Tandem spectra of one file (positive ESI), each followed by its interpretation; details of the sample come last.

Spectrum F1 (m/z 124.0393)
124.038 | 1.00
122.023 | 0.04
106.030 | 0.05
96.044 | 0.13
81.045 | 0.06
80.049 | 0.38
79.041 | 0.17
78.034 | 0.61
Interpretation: Neutral formula C6H5NO2 ([M+H]+); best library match nicotinic acid, SMILES O=C(O)c1cccnc1. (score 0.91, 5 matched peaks). Retention time: 0.3 min.
Peak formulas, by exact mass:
- 78.034 C5H4N+ (loss of CH2O2)
- 80.049 C5H6N+ (loss of CO2)
- 106.030 C6H4NO+ (loss of H2O)

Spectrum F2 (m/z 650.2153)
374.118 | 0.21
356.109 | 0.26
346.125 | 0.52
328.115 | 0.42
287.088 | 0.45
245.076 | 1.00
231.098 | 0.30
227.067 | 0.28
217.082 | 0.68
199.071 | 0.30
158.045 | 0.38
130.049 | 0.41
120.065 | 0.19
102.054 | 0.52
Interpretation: Likely formula C24H35N5O16 ([M+H]+, ion C24H36N5O16+). Estimated probability 0.96. Retention time: 0.4 min.
Possible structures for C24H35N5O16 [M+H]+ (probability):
- CC(=O)NC(CC(=O)O)C(=O)NC(CCC(=O)O)C(=O)NC(CC(=O)O)C(=O)NC(CCC(=O)O)C(=O)NC(C(=O)O)C(C)O (in silico) (0.19)
- none of these (0.81)
Peak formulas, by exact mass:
- 158.045 C6H8NO4+
- 199.071 C8H11N2O4+
- 217.082 C8H13N2O5+
- 227.067 C9H11N2O5+
- 231.098 C9H15N2O5+
- 328.115 C13H18N3O7+
- 346.125 C13H20N3O8+
- 356.109 C14H18N3O8+
- 374.118 C9H20N5O11+

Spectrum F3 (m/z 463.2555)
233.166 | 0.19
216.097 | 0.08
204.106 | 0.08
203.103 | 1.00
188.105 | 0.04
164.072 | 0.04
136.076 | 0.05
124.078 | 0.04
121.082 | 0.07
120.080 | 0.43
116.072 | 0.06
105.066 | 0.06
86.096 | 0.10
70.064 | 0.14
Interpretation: Likely formula C23H34N4O6 ([M+H]+, ion C23H35N4O6+). Estimated probability 0.97. Retention time: 2.8 min.
Possible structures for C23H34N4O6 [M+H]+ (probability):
- CCC(C)C(NC(=O)C(N)Cc1ccccc1)C(=O)N1CCCC1C(=O)NC(CO)C(=O)O (in silico) (0.07)
- CC(C)CC(NC(=O)C(N)Cc1ccccc1)C(=O)N1CCCC1C(=O)NC(CO)C(=O)O (in silico) (0.03)
- none of these (0.90)
Peak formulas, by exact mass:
- 86.096 C5H12N+
- 105.066 C3H9N2O2+
- 116.072 C5H10NO2+
- 136.076 C8H10NO+
- 203.103 C8H15N2O4+
- 233.166 C14H21N2O+

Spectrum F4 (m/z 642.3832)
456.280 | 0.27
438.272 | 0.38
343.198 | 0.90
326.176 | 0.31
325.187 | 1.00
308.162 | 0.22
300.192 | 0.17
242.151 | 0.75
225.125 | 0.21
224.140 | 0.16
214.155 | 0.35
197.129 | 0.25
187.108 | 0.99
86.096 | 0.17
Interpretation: Likely formula C29H51N7O9 ([M+H]+, ion C29H52N7O9+). Estimated probability 0.95. Retention time: 3.3 min.
Peak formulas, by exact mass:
- 86.096 C5H12N+
- 187.108 C8H15N2O3+
- 197.129 C10H17N2O2+
- 224.140 C11H18N3O2+
- 225.125 C11H17N2O3+
- 242.151 C11H20N3O3+
- 300.192 C14H26N3O4+
- 326.176 C20H24NO3+
- 456.280 C16H38N7O8+ (loss of C13H14O)

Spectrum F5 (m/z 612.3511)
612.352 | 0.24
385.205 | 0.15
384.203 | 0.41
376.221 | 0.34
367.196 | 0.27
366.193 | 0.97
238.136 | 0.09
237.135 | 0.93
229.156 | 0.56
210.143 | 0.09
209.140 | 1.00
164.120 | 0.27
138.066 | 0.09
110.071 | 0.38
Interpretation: Likely formula C31H45N7O6 ([M+H]+, ion C31H46N7O6+). Estimated probability 0.98. Retention time: 3.3 min.
Peak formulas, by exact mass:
- 110.071 C5H8N3+
- 138.066 C6H8N3O+
- 164.120 C9H14N3+
- 229.156 C11H21N2O3+
- 376.221 C15H30N5O6+
- 384.203 C20H26N5O3+
- 612.352 C31H46N7O6+ (precursor)

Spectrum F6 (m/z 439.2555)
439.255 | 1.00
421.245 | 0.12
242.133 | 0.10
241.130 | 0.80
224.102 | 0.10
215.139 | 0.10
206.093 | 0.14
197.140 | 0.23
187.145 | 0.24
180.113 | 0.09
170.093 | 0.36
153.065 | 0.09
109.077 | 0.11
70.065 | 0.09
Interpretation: Likely formula C21H34N4O6 ([M+H]+, ion C21H35N4O6+). Estimated probability 0.91. Retention time: 3.4 min.
Peak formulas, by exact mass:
- 70.065 C4H8N+
- 109.077 C6H9N2+
- 170.093 C7H12N3O2+
- 187.145 C9H19N2O2+
- 197.140 C9H17N4O+
- 206.093 C10H12N3O2+
- 215.139 C10H19N2O3+
- 241.130 C10H17N4O3+ (loss of C11H18O3)
- 421.245 C21H33N4O5+ (loss of H2O)
- 439.255 C21H35N4O6+ (precursor)

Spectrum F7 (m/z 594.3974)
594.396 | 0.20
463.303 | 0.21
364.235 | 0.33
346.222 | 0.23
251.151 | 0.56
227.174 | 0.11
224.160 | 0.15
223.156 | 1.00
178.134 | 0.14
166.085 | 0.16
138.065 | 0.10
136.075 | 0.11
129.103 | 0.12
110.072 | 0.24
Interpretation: Likely formula C29H51N7O6 ([M+H]+, ion C29H52N7O6+). Estimated probability 0.91. Retention time: 3.4 min.
Peak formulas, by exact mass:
- 110.072 C5H8N3+
- 129.103 C6H13N2O+
- 136.075 C6H8N4+•
- 178.134 C10H16N3+
- 223.156 C11H19N4O+
- 364.235 C18H30N5O3+
- 463.303 C23H39N6O4+ (loss of C6H13NO2)
- 594.396 C29H52N7O6+ (precursor)

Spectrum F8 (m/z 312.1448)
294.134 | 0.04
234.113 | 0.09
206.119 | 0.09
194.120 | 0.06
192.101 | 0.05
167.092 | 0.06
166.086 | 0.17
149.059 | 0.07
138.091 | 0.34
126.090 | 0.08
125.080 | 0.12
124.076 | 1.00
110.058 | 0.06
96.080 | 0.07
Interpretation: Composition C15H22NO6+; not identified further. Estimated probability 0.95. Retention time: 3.5 min.
Peak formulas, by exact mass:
- 124.076 C7H10NO+ (loss of C8H12O5)
- 138.091 C8H12NO+ (loss of C7H10O5)
- 166.086 C9H12NO2+ (loss of C6H10O4)
- 206.119 C12H16NO2+ (loss of C3H6O4)
- 234.113 C13H16NO3+ (loss of C2H6O3)
- 294.134 C15H20NO5+ (loss of H2O)

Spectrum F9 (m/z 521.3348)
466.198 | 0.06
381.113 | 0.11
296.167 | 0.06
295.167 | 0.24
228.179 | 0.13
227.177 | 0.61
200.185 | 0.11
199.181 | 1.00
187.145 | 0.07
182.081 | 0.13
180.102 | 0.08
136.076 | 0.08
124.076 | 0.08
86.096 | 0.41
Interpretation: Likely formula C27H44N4O6 ([M+H]+, ion C27H45N4O6+). Estimated probability 0.97. Retention time: 3.6 min.
Peak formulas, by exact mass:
- 86.096 C5H12N+
- 124.076 C7H10NO+
- 136.076 C8H10NO+
- 180.102 C10H14NO2+
- 182.081 C9H12NO3+
- 187.145 C9H19N2O2+
- 199.181 C11H23N2O+
- 227.177 C12H23N2O2+
- 295.167 C15H23N2O4+

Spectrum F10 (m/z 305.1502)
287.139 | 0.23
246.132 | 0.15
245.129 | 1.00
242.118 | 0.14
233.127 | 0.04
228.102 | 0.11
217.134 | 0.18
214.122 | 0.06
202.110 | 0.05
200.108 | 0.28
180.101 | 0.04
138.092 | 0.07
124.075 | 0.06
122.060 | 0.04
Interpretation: Likely formula C16H20N2O4 ([M+H]+, ion C16H21N2O4+). Estimated probability 0.97. Retention time: 3.7 min.
Possible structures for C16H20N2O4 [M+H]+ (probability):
- CCC1=C(C=C2NC(=O)C(CCC(=O)O)=C2C)NC(=O)C1C (0.20)
- CCC1C(=O)NC(C=C2NC(=O)C(CCC(=O)O)=C2C)=C1C (0.17)
- none of these (0.63)
Peak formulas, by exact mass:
- 138.092 C8H12NO+ (loss of C8H9NO3)
- 200.108 C13H14NO+ (loss of C3H7NO3)
- 217.134 C13H17N2O+ (loss of C3H4O3)
- 228.102 C14H14NO2+ (loss of C2H7NO2)
- 242.118 C15H16NO2+ (loss of CH5NO2)
- 245.129 C14H17N2O2+ (loss of C2H4O2)
- 287.139 C16H19N2O3+ (loss of H2O)

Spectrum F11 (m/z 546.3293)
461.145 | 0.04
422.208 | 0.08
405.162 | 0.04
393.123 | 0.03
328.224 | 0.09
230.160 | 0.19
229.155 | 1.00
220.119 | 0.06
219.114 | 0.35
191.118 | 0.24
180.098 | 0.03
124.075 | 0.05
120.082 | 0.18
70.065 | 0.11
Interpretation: Likely formula C28H43N5O6 ([M+H]+, ion C28H44N5O6+). Likely class: Polypeptides. Estimated probability 0.93. Retention time: 3.8 min.
Peak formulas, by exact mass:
- 70.065 C4H8N+
- 120.082 C8H10N+
- 191.118 C9H13N5+•
- 219.114 C12H15N2O2+
- 229.155 C11H21N2O3+
- 328.224 C16H30N3O4+

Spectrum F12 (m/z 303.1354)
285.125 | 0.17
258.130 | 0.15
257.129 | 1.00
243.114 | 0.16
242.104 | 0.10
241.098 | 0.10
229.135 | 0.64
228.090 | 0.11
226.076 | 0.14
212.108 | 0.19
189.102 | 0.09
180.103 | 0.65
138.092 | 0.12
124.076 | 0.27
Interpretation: Likely formula C16H18N2O4 ([M+H]+, ion C16H19N2O4+). Estimated probability 0.96. Retention time: 3.8 min.
Peak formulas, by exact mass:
- 124.076 C7H10NO+ (loss of C9H9NO3)
- 138.092 C8H12NO+ (loss of C8H7NO3)
- 180.103 C10H14NO2+ (loss of C6H5NO2)
- 212.108 C14H14NO+ (loss of C2H5NO3)
- 226.076 C13H10N2O2+•
- 228.090 C13H12N2O2+•
- 229.135 C14H17N2O+ (loss of C2H2O3)
- 241.098 C14H13N2O2+ (loss of C2H6O2)
- 243.114 C14H15N2O2+ (loss of C2H4O2)
- 257.129 C15H17N2O2+ (loss of CH2O2)
- 285.125 C16H17N2O3+ (loss of H2O)

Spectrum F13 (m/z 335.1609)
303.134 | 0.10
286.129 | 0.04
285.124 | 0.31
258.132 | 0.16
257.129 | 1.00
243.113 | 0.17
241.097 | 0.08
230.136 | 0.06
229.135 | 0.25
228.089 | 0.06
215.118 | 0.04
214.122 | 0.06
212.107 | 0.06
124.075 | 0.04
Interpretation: Likely formula C17H22N2O5 ([M+H]+, ion C17H23N2O5+). Estimated probability 0.95. Retention time: 3.8 min.
Peak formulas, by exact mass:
- 215.118 C13H15N2O+ (loss of C4H8O4)
- 229.135 C14H17N2O+ (loss of C3H6O4)
- 243.113 C14H15N2O2+ (loss of C3H8O3)
- 257.129 C15H17N2O2+ (loss of C2H6O3)
- 285.124 C16H17N2O3+ (loss of CH6O2)
- 303.134 C16H19N2O4+ (loss of CH4O)

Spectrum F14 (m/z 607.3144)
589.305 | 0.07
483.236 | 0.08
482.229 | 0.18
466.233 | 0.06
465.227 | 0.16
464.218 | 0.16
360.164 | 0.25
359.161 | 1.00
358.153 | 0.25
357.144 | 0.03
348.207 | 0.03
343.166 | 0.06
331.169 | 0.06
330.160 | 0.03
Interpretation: Likely formula C33H42N4O7 ([M+H]+, ion C33H43N4O7+). Estimated probability 0.93. Retention time: 3.9 min.
Peak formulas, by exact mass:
- 343.166 C19H23N2O4+
- 358.153 C19H22N2O5+•
- 359.161 C19H23N2O5+
- 464.218 C26H30N3O5+ (loss of C7H13NO2)
- 465.227 C26H31N3O5+•
- 466.233 C26H32N3O5+ (loss of C7H11NO2)
- 482.229 C26H32N3O6+ (loss of C7H11NO)
- 589.305 C33H41N4O6+ (loss of H2O)

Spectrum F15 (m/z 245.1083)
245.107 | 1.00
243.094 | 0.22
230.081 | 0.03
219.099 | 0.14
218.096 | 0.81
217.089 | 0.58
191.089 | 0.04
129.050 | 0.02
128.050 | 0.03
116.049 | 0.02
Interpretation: Likely formula C17H12N2 ([M+H]+, ion C17H13N2+). Estimated probability 0.99. Retention time: 4.0 min.
Peak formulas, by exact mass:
- 128.050 C9H6N+ (loss of C8H7N)
- 217.089 C16H11N+•
- 218.096 C16H12N+ (loss of HCN)
- 245.107 C17H13N2+ (precursor)

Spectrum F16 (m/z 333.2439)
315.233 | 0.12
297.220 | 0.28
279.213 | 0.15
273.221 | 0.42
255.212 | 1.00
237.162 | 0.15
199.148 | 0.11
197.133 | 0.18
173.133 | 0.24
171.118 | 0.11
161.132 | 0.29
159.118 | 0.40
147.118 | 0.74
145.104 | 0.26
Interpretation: Composition C21H33O3+; not identified further. Likely class: Steroids and steroid derivatives. Estimated probability 1.00. Retention time: 4.1 min.
Possible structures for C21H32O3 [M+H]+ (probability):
- 17alpha-hydroxypregnenolone, CC(=O)C1(O)CCC2C3CC=C4CC(O)CCC4(C)C3CCC21C (0.24)
- CC(=O)C12OC1CC1C3CCC4CC(O)CCC4(C)C3CCC12C (0.08)
- Epiandrosterone acetate, CC(=O)OC1CCC2(C)C(CCC3C4CCC(=O)C4(C)CCC32)C1 (0.07)
- Dihydrotestosterone acetate, CC(=O)OC1CCC2C3CCC4CC(=O)CCC4(C)C3CCC12C (0.05)
- CC(=O)OC1CCC2C3CCC4CC(=O)CCC4C3(C)CCC12C (0.05)
- none of these (0.51)
Peak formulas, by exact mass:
- 147.118 C11H15+ (loss of C10H18O3)
- 159.118 C12H15+ (loss of C9H18O3)
- 161.132 C12H17+ (loss of C9H16O3)
- 171.118 C13H15+ (loss of C8H18O3)
- 173.133 C13H17+ (loss of C8H16O3)
- 255.212 C19H27+ (loss of C2H6O3)
- 279.213 C21H27+ (loss of 3 H2O)
- 315.233 C21H31O2+ (loss of H2O)

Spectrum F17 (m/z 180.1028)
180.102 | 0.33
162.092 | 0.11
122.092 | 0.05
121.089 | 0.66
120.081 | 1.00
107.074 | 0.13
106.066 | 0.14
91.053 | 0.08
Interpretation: Likely formula C10H13NO2 ([M+H]+, ion C10H14NO2+). Estimated probability 0.81. Retention time: 4.2 min.
Peak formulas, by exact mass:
- 106.066 C7H8N+ (loss of C3H6O2)
- 107.074 C7H9N+•
- 120.081 C8H10N+ (loss of C2H4O2)
- 121.089 C8H11N+•
- 162.092 C10H12NO+ (loss of H2O)
- 180.102 C10H14NO2+ (precursor)

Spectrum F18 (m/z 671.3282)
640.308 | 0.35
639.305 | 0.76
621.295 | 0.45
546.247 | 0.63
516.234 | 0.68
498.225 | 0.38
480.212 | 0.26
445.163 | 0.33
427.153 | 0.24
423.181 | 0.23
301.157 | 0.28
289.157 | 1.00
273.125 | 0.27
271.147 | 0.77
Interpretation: Best formula C36H40F2N8O3 as [M+H]+; not identified further. Retention time: 4.2 min.
Peak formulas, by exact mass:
- 271.147 C13H20FN2O3+
- 621.295 C35H35F2N8O+ (loss of CH6O2)
- 639.305 C35H37F2N8O2+ (loss of CH4O)

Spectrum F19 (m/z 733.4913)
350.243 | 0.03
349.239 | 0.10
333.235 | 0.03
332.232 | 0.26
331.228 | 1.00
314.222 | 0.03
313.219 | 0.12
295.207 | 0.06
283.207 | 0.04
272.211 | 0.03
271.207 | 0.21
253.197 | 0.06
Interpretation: Composition C42H69O10+; not identified further. Estimated probability 0.99. Retention time: 4.3 min.
Possible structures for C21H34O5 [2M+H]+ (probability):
- Cortolone, CC12CCC(O)CC1CCC1C2C(=O)CC2(C)C1CCC2(O)C(O)CO (0.30)
- none of these (0.70)
Peak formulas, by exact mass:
- 253.197 C19H25+
- 271.207 C19H27O+
- 283.207 C20H27O+
- 295.207 C21H27O+
- 313.219 C21H29O2+
- 331.228 C21H31O3+
- 349.239 C21H33O4+

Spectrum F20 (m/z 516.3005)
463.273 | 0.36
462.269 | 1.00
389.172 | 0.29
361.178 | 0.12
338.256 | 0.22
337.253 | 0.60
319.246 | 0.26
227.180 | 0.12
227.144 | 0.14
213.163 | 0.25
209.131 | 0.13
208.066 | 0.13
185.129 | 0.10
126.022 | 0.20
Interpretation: C26H45NO7S, [M+H]+: Taurocholic acid or an isomer (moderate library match). C1(O)CC2CC(O)CCC2(C)C2CC(O)C3(C)C(C(C)CCC(=O)NCCS(=O)(=O)O)CCC3C12 The isomer taurohyocholic acid (CC(CCC(=O)NCCS(=O)(=O)O)C1CCC2C3C(O)C(O)C4CC(O)CCC4(C)C3CCC12C) fits about as well. Retention time: 4.5 min.
Peak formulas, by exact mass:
- 126.022 C2H8NO3S+
- 208.066 C7H14NO4S+
- 227.144 C16H19O+
- 227.180 C17H23+
- 319.246 C21H35S+ (loss of C5H11NO7)
- 337.253 C24H33O+ (loss of C2H13NO6S)
- 462.269 C26H40NO4S+ (loss of 3 H2O)

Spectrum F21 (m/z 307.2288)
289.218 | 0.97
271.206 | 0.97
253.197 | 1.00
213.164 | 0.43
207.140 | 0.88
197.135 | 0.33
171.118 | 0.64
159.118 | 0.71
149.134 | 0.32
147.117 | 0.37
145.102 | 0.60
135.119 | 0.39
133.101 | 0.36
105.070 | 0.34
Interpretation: Composition C19H31O3+; not identified further. Estimated probability 1.00. Retention time: 4.6 min.
Possible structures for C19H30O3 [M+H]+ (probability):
- 3,17-Dihydroxyandrostan-11-one #, CC12CC(=O)C3C(CCC4CC(O)CCC43C)C1CCC2O (0.15)
- none of these (0.85)
Peak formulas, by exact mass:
- 105.070 C8H9+
- 133.101 C10H13+ (loss of C9H18O3)
- 145.102 C11H13+ (loss of C8H18O3)
- 147.117 C11H15+ (loss of C8H16O3)
- 149.134 C11H17+ (loss of C8H14O3)
- 159.118 C12H15+ (loss of C7H16O3)
- 213.164 C16H21+ (loss of C3H10O3)
- 253.197 C19H25+ (loss of 3 H2O)
- 271.206 C19H27O+ (loss of 2 H2O)
- 289.218 C19H29O2+ (loss of H2O)

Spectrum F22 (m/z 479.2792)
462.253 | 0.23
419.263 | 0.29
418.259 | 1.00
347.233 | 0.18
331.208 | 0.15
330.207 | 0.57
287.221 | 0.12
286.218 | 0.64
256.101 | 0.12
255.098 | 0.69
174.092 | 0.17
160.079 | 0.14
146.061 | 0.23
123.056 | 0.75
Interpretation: Composition C25H39N2O7+; not identified further. Estimated probability 0.92. Retention time: 4.9 min.
Peak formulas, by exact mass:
- 123.056 C6H7N2O+
- 146.061 C9H8NO+
- 174.092 C11H12NO+
- 255.098 C11H15N2O5+
- 286.218 C19H28NO+ (loss of C6H11NO6)
- 330.207 C20H28NO3+ (loss of C5H11NO4)
- 347.233 C20H31N2O3+ (loss of C5H8O4)
- 418.259 C24H36NO5+ (loss of CH3NO2)
- 462.253 C25H36NO7+ (loss of NH3)

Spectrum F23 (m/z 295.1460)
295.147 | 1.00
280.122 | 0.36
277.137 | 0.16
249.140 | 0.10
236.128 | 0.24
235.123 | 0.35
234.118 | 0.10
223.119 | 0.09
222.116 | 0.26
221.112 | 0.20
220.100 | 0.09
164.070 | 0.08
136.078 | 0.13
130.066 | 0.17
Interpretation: Composition C18H19N2O2+; not identified further. Likely class: Indoles and derivatives. Estimated probability 0.99. Retention time: 5.0 min.
Peak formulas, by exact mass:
- 130.066 C9H8N+ (loss of C9H11NO2)
- 220.100 C15H12N2+•
- 222.116 C15H14N2+•
- 234.118 C16H14N2+•
- 235.123 C16H15N2+ (loss of C2H4O2)
- 249.140 C17H17N2+ (loss of CH2O2)
- 280.122 C17H16N2O2+•
- 295.147 C18H19N2O2+ (precursor)

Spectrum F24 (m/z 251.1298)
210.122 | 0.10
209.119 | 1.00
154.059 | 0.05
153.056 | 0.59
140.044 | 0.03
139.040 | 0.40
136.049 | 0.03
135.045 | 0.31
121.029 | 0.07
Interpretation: Likely formula C14H18O4 ([M+H]+, ion C14H19O4+). Estimated probability 0.79. Retention time: 5.4 min.
Peak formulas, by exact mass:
- 121.029 C7H5O2+ (loss of C7H14O2)
- 135.045 C8H7O2+ (loss of C6H12O2)
- 139.040 C7H7O3+ (loss of C7H12O)
- 153.056 C8H9O3+ (loss of C6H10O)
- 209.119 C12H17O3+ (loss of C2H2O)

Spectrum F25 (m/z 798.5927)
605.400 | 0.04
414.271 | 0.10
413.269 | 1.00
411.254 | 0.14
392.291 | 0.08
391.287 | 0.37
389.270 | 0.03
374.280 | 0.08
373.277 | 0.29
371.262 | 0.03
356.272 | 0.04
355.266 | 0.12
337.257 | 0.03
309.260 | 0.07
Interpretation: Composition C48H80NO8+; not identified further. Another ion of the same compound would help confirm this. Estimated probability 0.94. Retention time: 5.7 min.
Peak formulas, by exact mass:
- 309.260 C23H33+
- 355.266 C24H35O2+
- 373.277 C24H37O3+
- 391.287 C24H39O4+
- 411.254 C26H35O4+
- 413.269 C26H37O4+

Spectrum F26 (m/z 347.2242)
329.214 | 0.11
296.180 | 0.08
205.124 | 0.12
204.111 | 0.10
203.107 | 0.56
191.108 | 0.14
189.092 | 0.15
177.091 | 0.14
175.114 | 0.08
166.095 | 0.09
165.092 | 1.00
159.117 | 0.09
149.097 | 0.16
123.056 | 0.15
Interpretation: Likely formula C21H30O4 ([M+H]+, ion C21H31O4+). Estimated probability 0.93. Retention time: 5.7 min.
Possible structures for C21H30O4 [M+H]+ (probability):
- Cc1c(C)c2c(c(C)c1O)C=CC(C)(CCCC(C)CCC(=O)O)O2 (in silico) (0.13)
- none of these (0.87)
Peak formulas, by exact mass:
- 149.097 C10H13O+ (loss of C11H18O3)
- 159.117 C12H15+ (loss of C9H16O4)
- 165.092 C10H13O2+ (loss of C11H18O2)
- 177.091 C11H13O2+ (loss of C10H18O2)
- 189.092 C12H13O2+ (loss of C9H18O2)
- 191.108 C12H15O2+ (loss of C9H16O2)
- 203.107 C13H15O2+ (loss of C8H16O2)
- 205.124 C13H17O2+ (loss of C8H14O2)
- 329.214 C21H29O3+ (loss of H2O)

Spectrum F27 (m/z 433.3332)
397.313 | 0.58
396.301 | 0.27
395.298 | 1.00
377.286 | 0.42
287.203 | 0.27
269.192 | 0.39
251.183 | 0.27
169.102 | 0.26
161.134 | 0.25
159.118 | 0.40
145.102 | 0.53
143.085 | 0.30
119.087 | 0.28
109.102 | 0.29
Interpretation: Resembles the [M+H-H2O]+ spectrum of a known compound (CC(CCCC(C)C1CCC2C3C(O)CC4CC(O)C(O)CC4(C)C3CC(O)C12C)C(=O)O, m/z 449.3262); the precursor differs by -O. That gives C27H45O4+. The formula is firmer than the structure. Retention time: 5.7 min.
Peak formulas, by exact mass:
- 109.102 C8H13+
- 119.087 C9H11+
- 143.085 C11H11+
- 145.102 C11H13+
- 159.118 C12H15+
- 161.134 C12H17+
- 169.102 C13H13+
- 287.203 C19H27O2+ (loss of C8H18O2)
- 397.313 C27H41O2+ (loss of 2 H2O)

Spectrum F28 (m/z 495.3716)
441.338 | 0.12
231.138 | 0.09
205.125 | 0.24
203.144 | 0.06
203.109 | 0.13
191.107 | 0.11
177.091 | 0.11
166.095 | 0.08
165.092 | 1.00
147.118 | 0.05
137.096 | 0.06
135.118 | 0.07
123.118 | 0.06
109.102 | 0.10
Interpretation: Likely formula C29H50O6 ([M+H]+, ion C29H51O6+). Estimated probability 0.96. Retention time: 5.9 min.
Peak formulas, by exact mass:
- 109.102 C8H13+
- 123.118 C9H15+
- 135.118 C10H15+
- 137.096 C9H13O+
- 147.118 C11H15+
- 165.092 C10H13O2+
- 177.091 C11H13O2+
- 191.107 C12H15O2+
- 203.144 C14H19O+
- 231.138 C15H19O2+
- 441.338 C29H45O3+ (loss of 3 H2O)

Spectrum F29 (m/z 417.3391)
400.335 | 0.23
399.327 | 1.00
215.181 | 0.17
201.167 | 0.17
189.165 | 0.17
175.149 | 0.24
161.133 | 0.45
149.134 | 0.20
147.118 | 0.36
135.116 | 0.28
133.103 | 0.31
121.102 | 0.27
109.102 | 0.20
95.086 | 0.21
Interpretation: Composition C27H45O3+; not identified further. Likely class: Steroids and steroid derivatives. Estimated probability 1.00. Retention time: 6.7 min.
Peak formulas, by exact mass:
- 95.086 C7H11+
- 109.102 C8H13+
- 121.102 C9H13+
- 147.118 C11H15+
- 149.134 C11H17+
- 161.133 C12H17+
- 175.149 C13H19+
- 189.165 C14H21+
- 215.181 C16H23+
- 399.327 C27H43O2+ (loss of H2O)
- 400.335 C27H44O2+•

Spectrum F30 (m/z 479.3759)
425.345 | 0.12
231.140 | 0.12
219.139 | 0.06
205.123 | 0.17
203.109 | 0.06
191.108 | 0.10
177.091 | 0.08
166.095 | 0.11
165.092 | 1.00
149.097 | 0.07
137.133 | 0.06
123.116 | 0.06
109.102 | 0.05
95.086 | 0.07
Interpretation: Likely formula C29H50O5 ([M+H]+, ion C29H51O5+). Estimated probability 0.97. Retention time: 6.7 min.
Possible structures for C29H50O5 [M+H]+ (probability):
- Cc1c(C)c2c(c(C)c1O)CCC(C)(CCCC(C)CCCC(C)(O)CCC(O)C(C)(C)O)O2 (0.29)
- Cc1c(C)c2c(c(C)c1O)CCC(C)(CCCC(CO)CCCC(CO)CCCC(C)CO)O2 (0.09)
- CCC(O)C(O)CCC(C)(O)CCCC(C)CCCC1(C)CCc2c(C)c(O)c(C)c(C)c2O1 (0.08)
- none of these (0.54)
Peak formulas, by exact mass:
- 95.086 C7H11+
- 109.102 C8H13+
- 137.133 C10H17+
- 149.097 C10H13O+
- 165.092 C10H13O2+
- 177.091 C11H13O2+
- 191.108 C12H15O2+
- 205.123 C13H17O2+
- 219.139 C14H19O2+
- 231.140 C15H19O2+
- 425.345 C29H45O2+ (loss of 3 H2O)

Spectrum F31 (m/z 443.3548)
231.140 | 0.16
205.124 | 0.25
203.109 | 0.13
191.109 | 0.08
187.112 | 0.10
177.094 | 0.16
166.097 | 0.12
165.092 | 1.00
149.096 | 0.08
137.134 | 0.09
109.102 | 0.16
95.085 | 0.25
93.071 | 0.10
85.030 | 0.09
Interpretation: Composition C29H47O3+; not identified further. Estimated probability 0.98. Retention time: 6.7 min.
Peak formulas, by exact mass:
- 85.030 C4H5O2+
- 93.071 C7H9+
- 95.085 C7H11+
- 109.102 C8H13+
- 149.096 C10H13O+
- 165.092 C10H13O2+
- 187.112 C13H15O+
- 205.124 C13H17O2+
- 231.140 C15H19O2+

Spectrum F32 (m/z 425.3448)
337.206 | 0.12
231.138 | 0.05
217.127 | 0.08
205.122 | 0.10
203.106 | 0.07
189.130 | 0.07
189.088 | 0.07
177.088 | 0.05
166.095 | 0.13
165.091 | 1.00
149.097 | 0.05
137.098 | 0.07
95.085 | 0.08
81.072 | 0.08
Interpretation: Composition C29H45O2+; not identified further. Another ion of the same compound would help confirm this. Estimated probability 0.93. Retention time: 6.7 min.
Peak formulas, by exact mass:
- 95.085 C7H11+
- 149.097 C10H13O+
- 165.091 C10H13O2+
- 205.122 C13H17O2+

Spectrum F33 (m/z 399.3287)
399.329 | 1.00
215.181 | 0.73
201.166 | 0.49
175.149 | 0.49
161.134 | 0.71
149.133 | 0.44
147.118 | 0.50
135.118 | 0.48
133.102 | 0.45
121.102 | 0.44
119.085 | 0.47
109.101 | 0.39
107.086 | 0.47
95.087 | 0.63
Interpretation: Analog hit: 5beta-Cholestane-3alpha,7alpha,26-triol | CC(CO)CCCC(C)C1CCC2C3C(O)CC4CC(O)CCC4(C)C3CCC12C | [M+H-2H2O]+ | delta +13.9793 | +O -H2. That gives C27H43O2+. Most simply CH2 oxidized to a carbonyl, position undetermined. Retention time: 6.8 min.
Peak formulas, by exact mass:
- 95.087 C7H11+
- 107.086 C8H11+
- 109.101 C8H13+
- 119.085 C9H11+
- 121.102 C9H13+
- 133.102 C10H13+
- 135.118 C10H15+
- 147.118 C11H15+
- 149.133 C11H17+
- 161.134 C12H17+
- 175.149 C13H19+
- 215.181 C16H23+ (loss of C11H20O2)
- 399.329 C27H43O2+ (precursor)

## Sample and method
Species: Acinonyx jubatus
MS platform: maXis
Run details: material: feces; time: day 7 of diet change; health: healthy
Data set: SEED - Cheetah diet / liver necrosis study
